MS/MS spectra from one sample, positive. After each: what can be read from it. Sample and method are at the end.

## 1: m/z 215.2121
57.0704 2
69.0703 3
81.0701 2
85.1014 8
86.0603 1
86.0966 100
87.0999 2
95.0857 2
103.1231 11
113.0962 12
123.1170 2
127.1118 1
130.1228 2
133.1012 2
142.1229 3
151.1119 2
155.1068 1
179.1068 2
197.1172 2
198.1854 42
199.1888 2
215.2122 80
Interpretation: C12H27N2O+; most likely C12H26N2O as [M+H]+. No structure assigned. Likely class: Carboximidic acids and derivatives. Observed at 151 s.
Assigned peaks: 85.1014 C6H13+ | 86.0966 C5H12N+ | 103.1231 C5H15N2+ | 113.0962 C7H13O+ | 198.1854 C12H24NO+ | 215.2122 precursor

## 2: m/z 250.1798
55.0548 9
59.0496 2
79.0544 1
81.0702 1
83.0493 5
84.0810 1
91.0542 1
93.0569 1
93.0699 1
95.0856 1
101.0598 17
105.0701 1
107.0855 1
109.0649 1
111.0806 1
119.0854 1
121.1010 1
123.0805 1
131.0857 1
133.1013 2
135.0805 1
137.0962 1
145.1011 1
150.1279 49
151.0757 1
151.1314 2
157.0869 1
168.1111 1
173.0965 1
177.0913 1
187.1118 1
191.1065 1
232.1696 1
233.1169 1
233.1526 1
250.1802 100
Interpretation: Composition C15H24NO2+; not identified further. Observed at 156 s.
Assigned peaks: 55.0548 C4H7+ | 83.0493 C5H7O+ | 101.0598 C5H9O2+ | 150.1279 C10H16N+ | 250.1802 precursor

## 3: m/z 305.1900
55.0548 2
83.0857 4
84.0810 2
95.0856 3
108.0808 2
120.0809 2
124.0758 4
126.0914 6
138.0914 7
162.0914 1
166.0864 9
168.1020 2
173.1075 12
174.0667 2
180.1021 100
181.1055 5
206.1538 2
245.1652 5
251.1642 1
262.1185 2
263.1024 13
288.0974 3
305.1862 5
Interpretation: No annotation. Observed at 159 s.

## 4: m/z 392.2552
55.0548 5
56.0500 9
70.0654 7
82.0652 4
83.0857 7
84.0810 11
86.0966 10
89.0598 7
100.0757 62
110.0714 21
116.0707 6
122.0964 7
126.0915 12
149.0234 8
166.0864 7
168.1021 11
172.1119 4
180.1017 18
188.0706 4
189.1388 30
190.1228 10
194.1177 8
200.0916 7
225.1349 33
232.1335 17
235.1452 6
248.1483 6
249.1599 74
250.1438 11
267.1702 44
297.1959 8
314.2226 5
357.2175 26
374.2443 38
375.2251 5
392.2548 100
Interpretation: C21H34N3O4+; most likely C21H33N3O4 as [M+H]+. No structure assigned. Observed at 166 s.
Assigned peaks: 55.0548 C4H7+ | 56.0500 C3H6N+ | 70.0654 C4H8N+ | 82.0652 C5H8N+ | 83.0857 C6H11+ | 84.0810 C5H10N+ | 86.0966 C5H12N+ | 100.0757 C5H10NO+ | 110.0714 C5H8N3+ | 116.0707 C5H10NO2+ | 122.0964 C8H12N+ | 126.0915 C7H12NO+ | 149.0234 C8H5O3+ | 166.0864 C9H12NO2+ | 168.1021 C9H14NO2+ | 172.1119 C12H14N+ | 180.1017 C10H14NO2+ | 188.0706 C11H10NO2+ | 189.1388 C12H17N2+ | 190.1228 C12H16NO+ | 194.1177 C11H16NO2+ | 200.0916 C9H14NO4+ | 225.1349 C12H19NO3+• | 232.1335 C14H18NO2+ | 235.1452 C13H19N2O2+ | 249.1599 C14H21N2O2+ | 250.1438 C14H20NO3+ | 267.1702 C14H23N2O3+ | 297.1959 C19H25N2O+ | 314.2226 C19H28N3O+ | 357.2175 C21H29N2O3+ | 374.2443 C21H32N3O3+ | 392.2548 precursor

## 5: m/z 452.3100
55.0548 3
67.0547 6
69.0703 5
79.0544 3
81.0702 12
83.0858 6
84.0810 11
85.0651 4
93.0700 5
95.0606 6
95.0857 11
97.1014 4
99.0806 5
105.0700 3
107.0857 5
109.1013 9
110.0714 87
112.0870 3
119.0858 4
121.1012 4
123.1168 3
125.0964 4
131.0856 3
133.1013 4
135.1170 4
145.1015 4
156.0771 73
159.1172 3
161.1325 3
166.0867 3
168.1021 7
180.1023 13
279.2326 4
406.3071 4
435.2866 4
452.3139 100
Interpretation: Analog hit: His-CA | CC(CCC(=O)NC(Cc1c[nH]cn1)C(=O)O)C1CCC2C3C(O)CC4CC(O)CCC4(C)C3CC(O)C12C | [M+H-H2O]+ | delta -76.0313 | -C6H4. That gives C24H42N3O5+. Treat the relationship as a lead only. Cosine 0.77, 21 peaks. Observed at 196 s.
Assigned peaks: 55.0548 C4H7+ | 67.0547 C5H7+ | 69.0703 C5H9+ | 79.0544 C6H7+ | 81.0702 C6H9+ | 83.0858 C6H11+ | 85.0651 C5H9O+ | 93.0700 C7H9+ | 95.0606 C5H7N2+ | 95.0857 C7H11+ | 105.0700 C8H9+ | 107.0857 C8H11+ | 109.1013 C8H13+ | 110.0714 C5H8N3+ | 112.0870 C5H10N3+ | 119.0858 C9H11+ | 123.1168 C9H15+ | 125.0964 C8H13O+ | 131.0856 C10H11+ | 135.1170 C10H15+ | 145.1015 C11H13+ | 156.0771 C6H10N3O2+ | 159.1172 C12H15+ | 161.1325 C12H17+ | 452.3139 precursor

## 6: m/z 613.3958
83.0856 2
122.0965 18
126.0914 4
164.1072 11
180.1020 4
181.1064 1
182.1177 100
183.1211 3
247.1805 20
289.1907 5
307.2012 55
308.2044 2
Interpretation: Unknown. Observed at 210 s.

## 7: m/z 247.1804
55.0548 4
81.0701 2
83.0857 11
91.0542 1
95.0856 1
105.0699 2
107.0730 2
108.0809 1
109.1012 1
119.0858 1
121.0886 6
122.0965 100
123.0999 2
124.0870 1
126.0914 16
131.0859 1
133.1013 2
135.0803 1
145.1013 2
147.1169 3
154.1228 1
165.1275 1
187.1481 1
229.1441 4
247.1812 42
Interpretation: Composition C15H23N2O+; not identified further. Observed at 211 s.
Assigned peaks: 55.0548 C4H7+ | 83.0857 C6H11+ | 122.0965 C8H12N+ | 126.0914 C7H12NO+ | 247.1812 precursor

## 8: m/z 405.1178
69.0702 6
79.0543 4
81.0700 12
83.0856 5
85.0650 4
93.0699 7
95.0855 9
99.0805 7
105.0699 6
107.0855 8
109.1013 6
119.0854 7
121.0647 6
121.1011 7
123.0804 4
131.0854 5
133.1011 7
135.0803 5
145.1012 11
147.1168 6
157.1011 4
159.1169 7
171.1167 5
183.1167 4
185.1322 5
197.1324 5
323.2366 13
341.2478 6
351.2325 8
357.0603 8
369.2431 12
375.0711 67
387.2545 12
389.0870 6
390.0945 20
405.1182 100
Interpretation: C20H21O9+; most likely C20H20O9 as [M+H]+. No structure assigned. Likely class: Flavonoids. Observed at 217 s.
Assigned peaks: 69.0702 C5H9+ | 79.0543 C6H7+ | 81.0700 C6H9+ | 83.0856 C6H11+ | 85.0650 C5H9O+ | 93.0699 C7H9+ | 95.0855 C7H11+ | 99.0805 C6H11O+ | 105.0699 C8H9+ | 107.0855 C8H11+ | 109.1013 C8H13+ | 119.0854 C9H11+ | 121.0647 C8H9O+ | 123.0804 C8H11O+ | 131.0854 C10H11+ | 135.0803 C9H11O+ | 145.1012 C11H13+ | 147.1168 C11H15+ | 157.1011 C12H13+ | 159.1169 C12H15+ | 171.1167 C13H15+ | 183.1167 C14H15+ | 185.1322 C14H17+ | 197.1324 C15H17+ | 357.0603 C18H13O8+ | 375.0711 C18H15O9+ | 389.0870 C19H17O9+ | 390.0945 C19H18O9+• | 405.1182 precursor

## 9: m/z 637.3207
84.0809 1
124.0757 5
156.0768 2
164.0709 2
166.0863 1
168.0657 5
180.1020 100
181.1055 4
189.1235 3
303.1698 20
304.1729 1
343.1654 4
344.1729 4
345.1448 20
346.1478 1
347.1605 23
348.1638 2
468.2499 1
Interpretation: No confident match or formula. Observed at 222 s.

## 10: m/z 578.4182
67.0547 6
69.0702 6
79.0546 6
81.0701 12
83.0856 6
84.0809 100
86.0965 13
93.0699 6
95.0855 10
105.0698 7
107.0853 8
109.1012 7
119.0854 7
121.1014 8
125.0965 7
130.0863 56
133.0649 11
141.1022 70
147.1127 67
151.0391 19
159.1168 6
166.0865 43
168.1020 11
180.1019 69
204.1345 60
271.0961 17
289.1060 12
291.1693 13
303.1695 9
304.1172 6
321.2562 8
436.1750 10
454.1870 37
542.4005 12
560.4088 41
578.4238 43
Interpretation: C32H56N3O6+; most likely C32H55N3O6 as [M+H]+. No structure assigned. Likely class: Steroids and steroid derivatives. Observed at 228 s.
Assigned peaks: 67.0547 C5H7+ | 69.0702 C5H9+ | 79.0546 C6H7+ | 81.0701 C6H9+ | 83.0856 C6H11+ | 84.0809 C5H10N+ | 86.0965 C5H12N+ | 93.0699 C7H9+ | 95.0855 C7H11+ | 105.0698 C8H9+ | 107.0853 C8H11+ | 109.1012 C8H13+ | 119.0854 C9H11+ | 125.0965 C8H13O+ | 130.0863 C6H12NO2+ | 133.0649 C9H9O+ | 141.1022 C7H13N2O+ | 147.1127 C6H15N2O2+ | 151.0391 C8H7O3+ | 159.1168 C12H15+ | 166.0865 C9H12NO2+ | 168.1020 C9H14NO2+ | 180.1019 C10H14NO2+ | 204.1345 C8H18N3O3+ | 271.0961 C16H15O4+ | 291.1693 C16H23N2O3+ | 303.1695 C17H23N2O3+ | 304.1172 C16H18NO5+ | 560.4088 C32H54N3O5+ | 578.4238 precursor
Structure candidates for C32H55N3O6 [M+H]+, most likely first: CC(CCC(=O)NCC(=O)O)C1CCC2C3C(O)CC4CC(NC(CCCCN)C(=O)O)CCC4(C)C3CCC12C (10%) | CC(CCC(=O)NCC(=O)O)C1CCC2C3C(O)CC4CC(NCCCCC(N)C(=O)O)CCC4(C)C3CCC12C (6%) | CC(CCC(=O)NCC(=O)NC(CCCCN)C(=O)O)C1CCC2C3CC(O)C4CC(O)CCC4(C)C3CCC12C (in silico) (3%) | something else (81%)

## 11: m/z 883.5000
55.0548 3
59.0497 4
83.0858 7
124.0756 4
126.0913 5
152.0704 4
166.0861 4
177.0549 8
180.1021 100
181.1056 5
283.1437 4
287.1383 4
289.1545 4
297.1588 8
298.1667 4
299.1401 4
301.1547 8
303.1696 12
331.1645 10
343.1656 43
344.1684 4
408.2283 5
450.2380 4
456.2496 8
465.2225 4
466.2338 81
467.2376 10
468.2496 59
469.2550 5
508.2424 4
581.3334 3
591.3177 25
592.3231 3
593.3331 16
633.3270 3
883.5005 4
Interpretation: No confident match or formula. Observed at 229 s.

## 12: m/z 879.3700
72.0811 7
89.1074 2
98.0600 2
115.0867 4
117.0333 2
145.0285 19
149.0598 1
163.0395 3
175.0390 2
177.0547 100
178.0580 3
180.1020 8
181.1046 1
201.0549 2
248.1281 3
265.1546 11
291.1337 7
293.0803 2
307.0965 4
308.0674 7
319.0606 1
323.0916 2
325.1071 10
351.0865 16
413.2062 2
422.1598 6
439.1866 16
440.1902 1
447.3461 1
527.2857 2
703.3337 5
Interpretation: No confident match or formula. Observed at 229 s.

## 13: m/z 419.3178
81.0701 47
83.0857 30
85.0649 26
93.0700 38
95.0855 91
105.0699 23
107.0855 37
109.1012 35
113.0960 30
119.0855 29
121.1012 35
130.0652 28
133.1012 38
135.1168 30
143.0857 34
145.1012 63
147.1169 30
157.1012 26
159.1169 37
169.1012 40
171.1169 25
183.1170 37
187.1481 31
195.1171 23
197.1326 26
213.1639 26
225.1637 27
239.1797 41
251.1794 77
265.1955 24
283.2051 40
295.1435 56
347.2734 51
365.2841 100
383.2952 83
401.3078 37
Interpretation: Level 3: related to the [M+H]+ ion of 3a,7k-chenodeoxy-cholic-acid, CC(CCC(=O)O)C1CCC2C3C(=O)CC4CC(O)CCC4(C)C3CCC12C, with +C2H4 (+28.0313 Da). Ion C26H43O4+, neutral C26H42O4. Treat the relationship as a lead only. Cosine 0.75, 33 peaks. Observed at 229 s.
Assigned peaks: 81.0701 C6H9+ | 93.0700 C7H9+ | 95.0855 C7H11+ | 105.0699 C8H9+ | 107.0855 C8H11+ | 109.1012 C8H13+ | 119.0855 C9H11+ | 135.1168 C10H15+ | 143.0857 C11H11+ | 145.1012 C11H13+ | 147.1169 C11H15+ | 157.1012 C12H13+ | 159.1169 C12H15+ | 171.1169 C13H15+ | 187.1481 C14H19+ | 213.1639 C16H21+ | 225.1637 C17H21+ | 347.2734 C26H35+ | 365.2841 C26H37O+ | 383.2952 C26H39O2+ | 401.3078 C26H41O3+

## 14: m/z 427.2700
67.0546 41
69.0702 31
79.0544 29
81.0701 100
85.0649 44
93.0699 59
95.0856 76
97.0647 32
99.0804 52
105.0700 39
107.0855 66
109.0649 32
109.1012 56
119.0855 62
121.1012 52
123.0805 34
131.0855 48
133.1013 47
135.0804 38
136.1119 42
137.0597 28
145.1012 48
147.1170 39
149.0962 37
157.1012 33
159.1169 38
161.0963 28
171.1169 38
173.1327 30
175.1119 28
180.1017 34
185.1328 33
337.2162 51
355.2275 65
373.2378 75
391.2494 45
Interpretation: Ion C23H39O7+; neutral C23H38O7, RDBE 5; structure open. Observed at 230 s.
Assigned peaks: 67.0546 C5H7+ | 69.0702 C5H9+ | 79.0544 C6H7+ | 81.0701 C6H9+ | 85.0649 C5H9O+ | 93.0699 C7H9+ | 95.0856 C7H11+ | 97.0647 C6H9O+ | 99.0804 C6H11O+ | 105.0700 C8H9+ | 107.0855 C8H11+ | 109.0649 C7H9O+ | 109.1012 C8H13+ | 119.0855 C9H11+ | 123.0805 C8H11O+ | 131.0855 C10H11+ | 135.0804 C9H11O+ | 137.0597 C8H9O2+ | 145.1012 C11H13+ | 147.1170 C11H15+ | 149.0962 C10H13O+ | 157.1012 C12H13+ | 159.1169 C12H15+ | 161.0963 C11H13O+ | 171.1169 C13H15+ | 173.1327 C13H17+ | 175.1119 C12H15O+ | 185.1328 C14H17+ | 337.2162 C23H29O2+ | 355.2275 C23H31O3+ | 373.2378 C23H33O4+ | 391.2494 C23H35O5+

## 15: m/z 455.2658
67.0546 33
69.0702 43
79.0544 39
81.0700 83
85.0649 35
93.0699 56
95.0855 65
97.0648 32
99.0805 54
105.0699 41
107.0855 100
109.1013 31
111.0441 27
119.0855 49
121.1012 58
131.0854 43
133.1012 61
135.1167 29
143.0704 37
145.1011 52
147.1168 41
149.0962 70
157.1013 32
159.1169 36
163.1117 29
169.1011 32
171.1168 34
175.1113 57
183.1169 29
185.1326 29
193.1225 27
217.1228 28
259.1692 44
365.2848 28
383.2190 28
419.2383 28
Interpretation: Composition C24H39O8+; not identified further. Observed at 231 s.
Assigned peaks: 67.0546 C5H7+ | 69.0702 C5H9+ | 79.0544 C6H7+ | 81.0700 C6H9+ | 85.0649 C5H9O+ | 93.0699 C7H9+ | 95.0855 C7H11+ | 97.0648 C6H9O+ | 99.0805 C6H11O+ | 105.0699 C8H9+ | 107.0855 C8H11+ | 109.1013 C8H13+ | 111.0441 C6H7O2+ | 119.0855 C9H11+ | 131.0854 C10H11+ | 135.1167 C10H15+ | 143.0704 C7H11O3+ | 145.1011 C11H13+ | 147.1168 C11H15+ | 149.0962 C10H13O+ | 157.1013 C12H13+ | 159.1169 C12H15+ | 163.1117 C11H15O+ | 169.1011 C13H13+ | 171.1168 C13H15+ | 175.1113 C12H15O+ | 183.1169 C14H15+ | 185.1326 C14H17+ | 193.1225 C12H17O2+ | 217.1228 C14H17O2+ | 259.1692 C17H23O2+

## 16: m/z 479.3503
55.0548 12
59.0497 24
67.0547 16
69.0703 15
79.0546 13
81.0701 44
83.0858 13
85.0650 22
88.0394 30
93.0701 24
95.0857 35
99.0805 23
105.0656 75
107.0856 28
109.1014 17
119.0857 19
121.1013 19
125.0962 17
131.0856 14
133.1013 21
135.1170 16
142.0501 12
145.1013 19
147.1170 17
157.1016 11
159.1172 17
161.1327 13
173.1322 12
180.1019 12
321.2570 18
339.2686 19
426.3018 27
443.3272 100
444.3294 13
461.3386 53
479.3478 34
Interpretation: Composition C27H47N2O5+; not identified further. Likely class: Steroids and steroid derivatives. Observed at 232 s.
Assigned peaks: 55.0548 C4H7+ | 59.0497 C3H7O+ | 67.0547 C5H7+ | 69.0703 C5H9+ | 79.0546 C6H7+ | 81.0701 C6H9+ | 83.0858 C6H11+ | 85.0650 C5H9O+ | 88.0394 C3H6NO2+ | 93.0701 C7H9+ | 95.0857 C7H11+ | 99.0805 C6H11O+ | 105.0656 C3H9N2O2+ | 107.0856 C8H11+ | 109.1014 C8H13+ | 119.0857 C9H11+ | 125.0962 C8H13O+ | 131.0856 C10H11+ | 135.1170 C10H15+ | 142.0501 C6H8NO3+ | 145.1013 C11H13+ | 147.1170 C11H15+ | 157.1016 C12H13+ | 159.1172 C12H15+ | 161.1327 C12H17+ | 173.1322 C13H17+ | 180.1019 C10H14NO2+ | 321.2570 C24H33+ | 339.2686 C24H35O+ | 426.3018 C27H40NO3+ | 443.3272 C27H43N2O3+ | 461.3386 C27H45N2O4+ | 479.3478 precursor

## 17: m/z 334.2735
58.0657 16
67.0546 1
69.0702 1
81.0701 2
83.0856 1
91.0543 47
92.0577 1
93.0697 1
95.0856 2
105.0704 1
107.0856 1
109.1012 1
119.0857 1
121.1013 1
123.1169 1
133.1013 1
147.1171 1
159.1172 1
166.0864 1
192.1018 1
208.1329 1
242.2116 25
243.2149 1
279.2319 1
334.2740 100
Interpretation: C21H36NO2+; most likely C21H36NO2 as [M]+. No structure assigned. Likely class: Benzene and substituted derivatives. Observed at 232 s.
Assigned peaks: 58.0657 C3H8N+ | 91.0543 C7H7+ | 242.2116 C14H28NO2+ | 334.2740 precursor
Structure candidates for C21H36NO2 [M]+, most likely first: C[N+](C)(CCCCCCCCCCCC(=O)O)Cc1ccccc1 (in silico) (22%) | something else (78%)

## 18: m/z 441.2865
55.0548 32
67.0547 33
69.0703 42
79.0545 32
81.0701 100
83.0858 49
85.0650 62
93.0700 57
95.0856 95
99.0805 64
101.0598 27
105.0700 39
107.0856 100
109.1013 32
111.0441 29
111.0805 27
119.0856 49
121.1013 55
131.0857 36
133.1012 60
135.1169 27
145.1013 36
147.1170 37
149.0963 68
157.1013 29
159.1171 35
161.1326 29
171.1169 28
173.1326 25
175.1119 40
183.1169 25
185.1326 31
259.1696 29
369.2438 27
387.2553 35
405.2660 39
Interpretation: Ion C24H41O7+; neutral C24H40O7, RDBE 5; structure open. Observed at 233 s.
Assigned peaks: 55.0548 C4H7+ | 67.0547 C5H7+ | 69.0703 C5H9+ | 79.0545 C6H7+ | 81.0701 C6H9+ | 83.0858 C6H11+ | 85.0650 C5H9O+ | 93.0700 C7H9+ | 95.0856 C7H11+ | 99.0805 C6H11O+ | 101.0598 C5H9O2+ | 105.0700 C8H9+ | 107.0856 C8H11+ | 109.1013 C8H13+ | 111.0441 C6H7O2+ | 111.0805 C7H11O+ | 119.0856 C9H11+ | 131.0857 C10H11+ | 135.1169 C10H15+ | 145.1013 C11H13+ | 147.1170 C11H15+ | 149.0963 C10H13O+ | 157.1013 C12H13+ | 159.1171 C12H15+ | 161.1326 C12H17+ | 171.1169 C13H15+ | 173.1326 C13H17+ | 175.1119 C12H15O+ | 183.1169 C14H15+ | 185.1326 C14H17+ | 369.2438 C24H33O3+ | 387.2553 C24H35O4+ | 405.2660 C24H37O5+

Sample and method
Mass spectrometer: Q Exactive
Study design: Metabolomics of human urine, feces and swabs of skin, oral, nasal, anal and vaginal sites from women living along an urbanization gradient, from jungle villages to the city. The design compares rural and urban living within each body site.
Method: C18 positive ESI, Q Exactive
Run type: blank
Title: Amerindians UrbanizationGradient
Tags: feces, urine, skin, urban
